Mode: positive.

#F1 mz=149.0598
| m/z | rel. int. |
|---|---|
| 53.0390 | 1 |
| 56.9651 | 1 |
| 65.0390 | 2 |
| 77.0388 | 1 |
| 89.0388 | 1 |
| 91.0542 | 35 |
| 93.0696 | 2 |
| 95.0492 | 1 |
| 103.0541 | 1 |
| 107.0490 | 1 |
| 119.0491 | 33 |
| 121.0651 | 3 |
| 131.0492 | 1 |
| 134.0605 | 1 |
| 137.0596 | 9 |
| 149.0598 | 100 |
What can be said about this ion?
Ion formula C9H9O2+; adduct and structure open. Retention time: 2.2 min.
Peaks: 65.0390: C5H5+ (C4H4O2 lost); 91.0542: C7H7+ (C2H2O2 lost); 93.0696: C7H9+ (C2O2 lost); 95.0492: C6H7O+ (C3H2O lost); 119.0491: C8H7O+ (CH2O lost); 121.0651: C8H9O+ (CO lost); 149.0598: C9H9O2+ (precursor)

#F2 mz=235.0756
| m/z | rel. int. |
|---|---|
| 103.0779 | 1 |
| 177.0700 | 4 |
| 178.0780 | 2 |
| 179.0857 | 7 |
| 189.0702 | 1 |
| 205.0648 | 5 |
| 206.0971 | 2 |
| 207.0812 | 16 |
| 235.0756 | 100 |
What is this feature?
Ion formula C16H11O2+; adduct and structure open. Retention time: 2.2 min.
Candidates for C16H10O2 [M+H]+, with the chance of each: anthracene-9,10-dialdehyde, O=Cc1c2ccccc2c(C=O)c2ccccc12 0.33; phenanthro[9,10-b]furan-3-one, O=C1COc2c1c1ccccc1c1ccccc21 0.24; 2-anthracen-9-yl-2-oxoacetaldehyde, O=CC(=O)c1c2ccccc2cc2ccccc12 0.10; 1H-phenanthro[9,10-c]furan-3-one, O=C1OCc2c1c1ccccc1c1ccccc21 0.09; anthracene-2,3-dialdehyde, O=Cc1cc2cc3ccccc3cc2cc1C=O 0.09; something else 0.15
Peaks: 177.0700: C14H9+ (C2H2O2 lost); 178.0780: C14H10+•; 179.0857: C14H11+ (C2O2 lost); 189.0702: C15H9+ (CH2O2 lost); 205.0648: C15H9O+ (CH2O lost); 207.0812: C15H11O+ (CO lost); 235.0756: C16H11O2+ (precursor)

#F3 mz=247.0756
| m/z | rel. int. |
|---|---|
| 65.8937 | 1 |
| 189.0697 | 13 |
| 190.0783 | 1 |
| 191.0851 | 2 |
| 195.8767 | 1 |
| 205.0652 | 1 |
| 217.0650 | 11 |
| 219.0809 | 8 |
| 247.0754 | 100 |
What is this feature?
Ion formula C17H11O2+; adduct and structure open. Retention time: 2.3 min.
Peaks: 189.0697: C15H9+ (C2H2O2 lost); 191.0851: C15H11+ (C2O2 lost); 205.0652: C15H9O+ (C2H2O lost); 217.0650: C16H9O+ (CH2O lost); 219.0809: C16H11O+ (CO lost); 247.0754: C17H11O2+ (precursor)

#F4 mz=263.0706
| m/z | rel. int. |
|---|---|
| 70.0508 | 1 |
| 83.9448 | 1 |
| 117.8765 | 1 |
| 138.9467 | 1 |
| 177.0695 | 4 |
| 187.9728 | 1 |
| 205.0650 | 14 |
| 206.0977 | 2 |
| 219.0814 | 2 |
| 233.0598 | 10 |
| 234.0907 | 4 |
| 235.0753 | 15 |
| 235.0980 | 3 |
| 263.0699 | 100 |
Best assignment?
Ion formula C17H11O3+; adduct and structure open. Retention time: 2.3 min.
Peaks: 177.0695: C14H9+ (C3H2O3 lost); 205.0650: C15H9O+ (C2H2O2 lost); 233.0598: C16H9O2+ (CH2O lost); 235.0753: C16H11O2+ (CO lost); 263.0699: C17H11O3+ (precursor)

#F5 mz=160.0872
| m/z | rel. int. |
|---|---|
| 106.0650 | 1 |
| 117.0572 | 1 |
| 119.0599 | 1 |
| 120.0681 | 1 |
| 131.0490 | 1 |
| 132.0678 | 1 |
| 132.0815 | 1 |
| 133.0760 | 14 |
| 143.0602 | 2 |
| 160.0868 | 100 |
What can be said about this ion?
Ion C9H10N3+, likely [M+H]+ of C9H9N3; structure open. Retention time: 2.4 min.
Peaks: 106.0650: C7H8N+ (C2H2N2 lost); 133.0760: C8H9N2+ (HCN lost); 143.0602: C9H7N2+ (NH3 lost); 160.0868: C9H10N3+ (precursor)

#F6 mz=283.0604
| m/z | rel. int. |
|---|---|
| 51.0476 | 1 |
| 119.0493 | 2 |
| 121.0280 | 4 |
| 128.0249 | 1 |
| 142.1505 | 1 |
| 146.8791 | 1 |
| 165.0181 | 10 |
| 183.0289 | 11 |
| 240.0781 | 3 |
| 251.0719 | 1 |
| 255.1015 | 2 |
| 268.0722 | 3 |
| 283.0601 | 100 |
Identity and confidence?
Ion formula C16H11O5+; adduct and structure open. Retention time: 3.1 min.
Peaks: 119.0493: C8H7O+; 121.0280: C7H5O2+; 165.0181: C8H5O4+; 183.0289: C8H7O5+; 283.0601: C16H11O5+ (precursor)

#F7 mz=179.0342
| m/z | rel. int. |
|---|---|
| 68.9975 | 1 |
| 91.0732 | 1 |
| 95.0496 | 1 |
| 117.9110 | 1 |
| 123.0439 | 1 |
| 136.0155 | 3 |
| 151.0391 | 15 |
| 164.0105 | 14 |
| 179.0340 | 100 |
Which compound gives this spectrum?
Ion formula C9H7O4+; adduct and structure open. Retention time: 3.6 min.
Peaks: 68.9975: C3HO2+; 95.0496: C6H7O+ (C3O3 lost); 123.0439: C7H7O2+ (C2O2 lost); 136.0155: C7H4O3+•; 151.0391: C8H7O3+ (CO lost); 179.0340: C9H7O4+ (precursor)

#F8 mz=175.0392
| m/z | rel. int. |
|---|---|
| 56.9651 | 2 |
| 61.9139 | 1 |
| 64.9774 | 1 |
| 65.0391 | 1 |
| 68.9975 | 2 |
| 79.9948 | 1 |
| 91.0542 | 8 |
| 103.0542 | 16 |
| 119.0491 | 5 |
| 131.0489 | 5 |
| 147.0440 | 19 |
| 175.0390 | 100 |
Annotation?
Ion formula C10H7O3+; adduct and structure open. May be an in-source fragment. Retention time: 5.2 min.
Peaks: 68.9975: C3HO2+; 91.0542: C7H7+ (C3O3 lost); 103.0542: C8H7+ (C2O3 lost); 119.0491: C8H7O+ (C2O2 lost); 131.0489: C9H7O+ (CO2 lost); 147.0440: C9H7O2+ (CO lost); 175.0390: C10H7O3+ (precursor)

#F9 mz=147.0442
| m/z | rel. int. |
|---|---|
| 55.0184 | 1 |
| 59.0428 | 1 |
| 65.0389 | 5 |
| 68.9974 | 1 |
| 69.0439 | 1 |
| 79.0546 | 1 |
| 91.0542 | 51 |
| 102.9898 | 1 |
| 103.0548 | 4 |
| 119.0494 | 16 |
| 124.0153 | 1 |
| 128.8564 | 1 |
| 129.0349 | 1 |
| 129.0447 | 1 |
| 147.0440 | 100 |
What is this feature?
Ion formula C9H7O2+; adduct and structure open. Retention time: 5.2 min.
Peaks: 65.0389: C5H5+ (C4H2O2 lost); 91.0542: C7H7+ (C2O2 lost); 103.0548: C8H7+ (CO2 lost); 119.0494: C8H7O+ (CO lost); 147.0440: C9H7O2+ (precursor)

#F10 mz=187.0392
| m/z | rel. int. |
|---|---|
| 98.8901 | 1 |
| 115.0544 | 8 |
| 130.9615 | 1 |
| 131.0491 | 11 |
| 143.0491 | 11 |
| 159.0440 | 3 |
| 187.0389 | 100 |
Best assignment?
Ion formula C11H7O3+; adduct and structure open. Class: Coumarins and derivatives. Retention time: 5.7 min.
Peaks: 115.0544: C9H7+ (C2O3 lost); 131.0491: C9H7O+ (C2O2 lost); 143.0491: C10H7O+ (CO2 lost); 159.0440: C10H7O2+ (CO lost); 187.0389: C11H7O3+ (precursor)

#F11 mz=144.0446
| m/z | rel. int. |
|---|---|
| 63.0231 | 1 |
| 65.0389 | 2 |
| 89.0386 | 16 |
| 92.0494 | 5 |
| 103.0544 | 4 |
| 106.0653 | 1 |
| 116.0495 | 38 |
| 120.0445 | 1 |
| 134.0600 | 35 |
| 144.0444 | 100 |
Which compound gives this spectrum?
Ion formula C9H6NO+; adduct and structure open. Retention time: 5.9 min.
Peaks: 89.0386: C7H5+ (C2HNO lost); 116.0495: C8H6N+ (CO lost); 144.0444: C9H6NO+ (precursor)

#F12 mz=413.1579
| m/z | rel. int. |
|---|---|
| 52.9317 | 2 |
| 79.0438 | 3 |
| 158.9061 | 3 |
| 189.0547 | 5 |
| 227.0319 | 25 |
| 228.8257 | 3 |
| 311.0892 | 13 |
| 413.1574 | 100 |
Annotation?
Ion C21H26NaO7+, likely [M+Na]+ of C21H26O7; structure open. Retention time: 6.6 min.
Candidates for C21H26O7 [M+Na]+, with the chance of each: C=C(COC(=O)CC(C)C)C(O)C(OC)c1c(OC)ccc2ccc(=O)oc12 0.14; something else 0.86
Peaks: 189.0547: C11H9O3+; 227.0319: C11H8NaO4+; 311.0892: C16H16NaO5+; 413.1574: C21H26NaO7+ (precursor)

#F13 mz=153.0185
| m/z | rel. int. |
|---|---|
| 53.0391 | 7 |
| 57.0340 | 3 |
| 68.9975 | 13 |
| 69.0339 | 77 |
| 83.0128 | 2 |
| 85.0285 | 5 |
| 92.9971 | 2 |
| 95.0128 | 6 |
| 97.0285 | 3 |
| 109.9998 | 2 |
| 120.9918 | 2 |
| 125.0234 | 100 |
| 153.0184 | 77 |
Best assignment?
Ion formula C7H5O4+; adduct and structure open. Retention time: 7.6 min.
Peaks: 53.0391: C4H5+ (C3O4 lost); 68.9975: C3HO2+ (C4H4O2 lost); 69.0339: C4H5O+ (C3O3 lost); 95.0128: C5H3O2+ (C2H2O2 lost); 125.0234: C6H5O3+ (CO lost); 153.0184: C7H5O4+ (precursor)

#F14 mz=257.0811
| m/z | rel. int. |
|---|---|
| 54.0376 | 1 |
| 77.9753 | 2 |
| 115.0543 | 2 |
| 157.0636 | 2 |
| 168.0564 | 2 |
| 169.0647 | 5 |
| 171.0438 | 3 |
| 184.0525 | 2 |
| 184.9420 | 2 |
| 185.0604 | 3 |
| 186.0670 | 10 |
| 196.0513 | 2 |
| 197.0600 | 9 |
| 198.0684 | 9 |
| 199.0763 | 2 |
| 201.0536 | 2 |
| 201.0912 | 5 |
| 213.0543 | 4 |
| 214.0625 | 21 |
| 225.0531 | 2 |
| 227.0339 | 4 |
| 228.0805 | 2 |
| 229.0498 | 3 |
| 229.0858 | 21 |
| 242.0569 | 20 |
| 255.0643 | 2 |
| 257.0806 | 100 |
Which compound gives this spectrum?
Ion formula C15H13O4+; adduct and structure open. Retention time: 7.7 min.
Peaks: 115.0543: C9H7+; 169.0647: C12H9O+ (C3H4O3 lost); 171.0438: C11H7O2+ (C4H6O2 lost); 184.0525: C12H8O2+•; 185.0604: C12H9O2+ (C3H4O2 lost); 186.0670: C12H10O2+•; 197.0600: C13H9O2+ (C2H4O2 lost); 198.0684: C13H10O2+•; 199.0763: C13H11O2+ (C2H2O2 lost); 201.0536: C12H9O3+ (C3H4O lost); 201.0912: C13H13O2+ (C2O2 lost); 213.0543: C13H9O3+ (C2H4O lost); 214.0625: C13H10O3+•; 227.0339: C13H7O4+ (C2H6 lost); 229.0498: C13H9O4+ (C2H4 lost); 229.0858: C14H13O3+ (CO lost); 242.0569: C14H10O4+•; 257.0806: C15H13O4+ (precursor)

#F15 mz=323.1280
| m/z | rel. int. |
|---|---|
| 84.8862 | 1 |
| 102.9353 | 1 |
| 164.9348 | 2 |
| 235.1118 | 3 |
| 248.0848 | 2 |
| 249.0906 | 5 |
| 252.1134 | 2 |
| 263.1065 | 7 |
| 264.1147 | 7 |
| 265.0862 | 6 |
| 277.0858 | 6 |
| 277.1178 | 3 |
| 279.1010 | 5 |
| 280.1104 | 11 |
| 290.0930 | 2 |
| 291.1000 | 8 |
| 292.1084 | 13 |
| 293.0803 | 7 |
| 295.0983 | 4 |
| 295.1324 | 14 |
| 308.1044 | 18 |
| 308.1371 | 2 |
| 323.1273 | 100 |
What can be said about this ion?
Ion formula C20H19O4+; adduct and structure open. Retention time: 7.7 min.
Peaks: 235.1118: C17H15O+ (C3H4O3 lost); 249.0906: C17H13O2+ (C3H6O2 lost); 263.1065: C18H15O2+ (C2H4O2 lost); 264.1147: C18H16O2+•; 265.0862: C17H13O3+ (C3H6O lost); 277.0858: C18H13O3+ (C2H6O lost); 279.1010: C18H15O3+ (C2H4O lost); 290.0930: C19H14O3+•; 292.1084: C19H16O3+•; 293.0803: C18H13O4+ (C2H6 lost); 295.1324: C19H19O3+ (CO lost); 308.1044: C19H16O4+•; 323.1273: C20H19O4+ (precursor)

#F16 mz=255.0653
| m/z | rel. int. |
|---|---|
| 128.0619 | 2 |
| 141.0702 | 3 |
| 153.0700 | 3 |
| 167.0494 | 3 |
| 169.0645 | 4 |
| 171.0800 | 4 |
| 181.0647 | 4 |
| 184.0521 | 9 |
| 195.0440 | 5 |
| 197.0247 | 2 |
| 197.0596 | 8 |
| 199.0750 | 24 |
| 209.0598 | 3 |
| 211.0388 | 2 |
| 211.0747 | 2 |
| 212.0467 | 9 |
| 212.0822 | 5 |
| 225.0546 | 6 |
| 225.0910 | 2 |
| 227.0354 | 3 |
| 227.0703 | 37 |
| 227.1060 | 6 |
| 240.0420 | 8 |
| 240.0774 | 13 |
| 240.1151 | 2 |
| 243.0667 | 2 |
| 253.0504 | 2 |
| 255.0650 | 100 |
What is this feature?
Ion formula C15H11O4+; adduct and structure open. Retention time: 7.7 min.
Peaks: 141.0702: C11H9+; 153.0700: C12H9+; 167.0494: C12H7O+ (C3H4O3 lost); 169.0645: C12H9O+ (C3H2O3 lost); 171.0800: C12H11O+ (C3O3 lost); 181.0647: C13H9O+ (C2H2O3 lost); 184.0521: C12H8O2+•; 195.0440: C13H7O2+ (C2H4O2 lost); 197.0596: C13H9O2+ (C2H2O2 lost); 199.0750: C13H11O2+ (C2O2 lost); 209.0598: C14H9O2+ (CH2O2 lost); 211.0388: C13H7O3+ (C2H4O lost); 211.0747: C14H11O2+ (CO2 lost); 212.0467: C13H8O3+•; 225.0546: C14H9O3+ (CH2O lost); 227.0703: C14H11O3+ (CO lost); 240.0420: C14H8O4+•; 255.0650: C15H11O4+ (precursor)

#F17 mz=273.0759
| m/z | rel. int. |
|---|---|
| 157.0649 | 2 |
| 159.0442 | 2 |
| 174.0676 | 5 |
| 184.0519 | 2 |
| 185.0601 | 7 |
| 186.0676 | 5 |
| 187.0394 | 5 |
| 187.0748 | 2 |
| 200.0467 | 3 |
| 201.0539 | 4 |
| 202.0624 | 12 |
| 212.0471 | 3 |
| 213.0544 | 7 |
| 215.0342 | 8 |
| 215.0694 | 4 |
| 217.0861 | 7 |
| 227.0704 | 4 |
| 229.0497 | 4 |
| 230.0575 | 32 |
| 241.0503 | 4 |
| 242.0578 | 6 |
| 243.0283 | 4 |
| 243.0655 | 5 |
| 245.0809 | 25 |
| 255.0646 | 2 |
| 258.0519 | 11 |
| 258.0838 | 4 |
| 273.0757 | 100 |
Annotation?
Ion formula C15H13O5+; adduct and structure open. Retention time: 7.7 min.
Peaks: 157.0649: C11H9O+; 159.0442: C10H7O2+; 174.0676: C11H10O2+•; 185.0601: C12H9O2+ (C3H4O3 lost); 186.0676: C12H10O2+•; 187.0394: C11H7O3+ (C4H6O2 lost); 187.0748: C12H11O2+ (C3H2O3 lost); 200.0467: C12H8O3+•; 201.0539: C12H9O3+ (C3H4O2 lost); 202.0624: C12H10O3+•; 213.0544: C13H9O3+ (C2H4O2 lost); 215.0342: C12H7O4+ (C3H6O lost); 215.0694: C13H11O3+ (C2H2O2 lost); 217.0861: C13H13O3+ (C2O2 lost); 227.0704: C14H11O3+ (CH2O2 lost); 229.0497: C13H9O4+ (C2H4O lost); 230.0575: C13H10O4+•; 241.0503: C14H9O4+ (CH4O lost); 242.0578: C14H10O4+•; 243.0283: C13H7O5+ (C2H6 lost); 243.0655: C14H11O4+ (CH2O lost); 245.0809: C14H13O4+ (CO lost); 255.0646: C15H11O4+ (H2O lost); 258.0519: C14H10O5+•; 273.0757: C15H13O5+ (precursor)

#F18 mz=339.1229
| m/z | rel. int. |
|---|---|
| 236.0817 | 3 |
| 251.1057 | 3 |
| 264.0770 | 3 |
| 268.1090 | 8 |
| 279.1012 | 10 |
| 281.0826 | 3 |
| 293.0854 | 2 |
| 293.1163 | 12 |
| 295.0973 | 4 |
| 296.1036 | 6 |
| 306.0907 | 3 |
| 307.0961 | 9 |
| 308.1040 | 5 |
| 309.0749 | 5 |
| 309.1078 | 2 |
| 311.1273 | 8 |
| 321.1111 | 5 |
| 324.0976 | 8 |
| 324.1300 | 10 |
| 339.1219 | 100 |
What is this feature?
Ion formula C20H19O5+; adduct and structure open. Retention time: 7.7 min.
Candidates, with the chance of each: COC1=CC(=c2oc(=C3C=CC(=O)C(OC)=C3)c(C)c2C)C=CC1=O as [M+H]+ 0.17; COc1cc2c3c(oc(=O)c2cc1OC)CC=C(C)c1cc(C)oc1-3 as [M+H]+ 0.08; COC1=C(O)C(=O)c2c3c(c(O)c4c(C)cc(O)c1c24)C(C)(C)C(C)O3 as [M+H-H2O]+ 0.07; deoxyherqueinone, COC1=C(O)c2c(O)cc(C)c3c4c(c(O)c(c23)C1=O)C(C)(C)C(C)O4 as [M+H-H2O]+ 0.03; something else 0.65
Peaks: 251.1057: C17H15O2+ (C3H4O3 lost); 264.0770: C17H12O3+•; 268.1090: C17H16O3+•; 279.1012: C18H15O3+ (C2H4O2 lost); 293.1163: C19H17O3+ (CH2O2 lost); 295.0973: C18H15O4+ (C2H4O lost); 296.1036: C18H16O4+•; 307.0961: C19H15O4+ (CH4O lost); 308.1040: C19H16O4+•; 309.0749: C18H13O5+ (C2H6 lost); 311.1273: C19H19O4+ (CO lost); 321.1111: C20H17O4+ (H2O lost); 339.1219: C20H19O5+ (precursor)

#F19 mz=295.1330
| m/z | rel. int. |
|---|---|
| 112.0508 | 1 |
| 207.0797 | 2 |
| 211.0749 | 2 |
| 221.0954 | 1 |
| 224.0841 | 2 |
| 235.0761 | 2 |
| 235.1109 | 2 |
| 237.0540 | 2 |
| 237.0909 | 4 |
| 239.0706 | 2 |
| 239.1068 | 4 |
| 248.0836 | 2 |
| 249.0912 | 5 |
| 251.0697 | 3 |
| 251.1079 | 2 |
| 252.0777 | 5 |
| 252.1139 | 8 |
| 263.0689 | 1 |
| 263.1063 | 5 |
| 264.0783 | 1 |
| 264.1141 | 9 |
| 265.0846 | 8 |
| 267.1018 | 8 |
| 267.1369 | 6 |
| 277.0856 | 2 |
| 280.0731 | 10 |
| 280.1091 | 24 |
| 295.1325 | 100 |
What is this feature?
Ion formula C19H19O3+; adduct and structure open. Retention time: 7.7 min.
Peaks: 207.0797: C15H11O+ (C4H8O2 lost); 211.0749: C14H11O2+ (C5H8O lost); 221.0954: C16H13O+ (C3H6O2 lost); 235.0761: C16H11O2+ (C3H8O lost); 235.1109: C17H15O+ (C2H4O2 lost); 237.0540: C15H9O3+ (C4H10 lost); 237.0909: C16H13O2+ (C3H6O lost); 239.0706: C15H11O3+ (C4H8 lost); 239.1068: C16H15O2+ (C3H4O lost); 249.0912: C17H13O2+ (C2H6O lost); 251.0697: C16H11O3+ (C3H8 lost); 252.0777: C16H12O3+•; 252.1139: C17H16O2+•; 263.1063: C18H15O2+ (CH4O lost); 264.1141: C18H16O2+•; 267.1018: C17H15O3+ (C2H4 lost); 267.1369: C18H19O2+ (CO lost); 280.1091: C18H16O3+•; 295.1325: C19H19O3+ (precursor)

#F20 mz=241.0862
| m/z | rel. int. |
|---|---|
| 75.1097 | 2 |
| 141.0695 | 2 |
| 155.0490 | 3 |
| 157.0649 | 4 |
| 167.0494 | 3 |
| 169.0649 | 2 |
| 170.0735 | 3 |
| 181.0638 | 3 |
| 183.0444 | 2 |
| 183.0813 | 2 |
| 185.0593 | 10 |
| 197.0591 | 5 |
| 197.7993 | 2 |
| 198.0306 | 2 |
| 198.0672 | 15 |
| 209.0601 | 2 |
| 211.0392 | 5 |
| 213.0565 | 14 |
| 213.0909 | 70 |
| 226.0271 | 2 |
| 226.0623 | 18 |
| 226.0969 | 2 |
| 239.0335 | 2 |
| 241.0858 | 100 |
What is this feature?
Ion formula C15H13O3+; adduct and structure open. Retention time: 7.7 min.
Peaks: 155.0490: C11H7O+ (C4H6O2 lost); 157.0649: C11H9O+ (C4H4O2 lost); 167.0494: C12H7O+ (C3H6O2 lost); 181.0638: C13H9O+ (C2H4O2 lost); 185.0593: C12H9O2+ (C3H4O lost); 197.0591: C13H9O2+ (C2H4O lost); 198.0672: C13H10O2+•; 211.0392: C13H7O3+ (C2H6 lost); 213.0909: C14H13O2+ (CO lost); 226.0623: C14H10O3+•; 241.0858: C15H13O3+ (precursor)

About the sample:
MS platform: Q Exactive
Sample: material: NIH natural products library pooled plates 8, 10, 18, 20, 28; run type: standard; method: ddMS2 collision energy 75 eV with in-source fragmentation
Title: IIN - Benchmarking dataset - NIH Natural Products - Dilutions and in-source fragmentation experiments
Keywords: Benchmarking
